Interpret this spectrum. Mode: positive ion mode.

{"spectrum": "F1", "charge_state": "1+", "pepmass": 247.1544, "MZ": [89.0228,117.0217,119.0878,135.0286,145.0864,146.0916,152.0466,153.8120,163.0989,175.0902,189.1306,191.0893,193.1160,201.1512,216.1264,222.1154,229.1422,234.1228], "rel_int": [999,73,72,118,577,112,87,84,79,91,81,99,71,97,72,81,119,85], "annotation": ["C3H5O3+","","","C4H7O5+","C7H13O3+","","","","","","","","","","","","C12H21O4+",""]}
-> The ion is C12H23O5+. (p = 0.95). RT = 4.9 min.
Ranked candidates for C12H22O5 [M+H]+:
- butyl 2-(2-butoxy-2-oxoethoxy)acetate, CCCCOC(=O)COCC(=O)OCCCC, p=0.29
- dibutyl (s)-malate, CCCCOC(=O)CC(O)C(=O)OCCCC, p=0.13
- butyl 2-[2-(2-methylpropoxy)-2-oxoethoxy]acetate, CCCCOC(=O)COCC(=O)OCC(C)C, p=0.03
- other, p=0.55

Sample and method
Sample origin: Homo sapiens
Mass spectrometer: maXis (Bruker Daltonics maXis series)
Preparation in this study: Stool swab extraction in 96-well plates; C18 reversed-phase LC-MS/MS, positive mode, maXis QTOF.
Sample metadata: material: human stool
Project: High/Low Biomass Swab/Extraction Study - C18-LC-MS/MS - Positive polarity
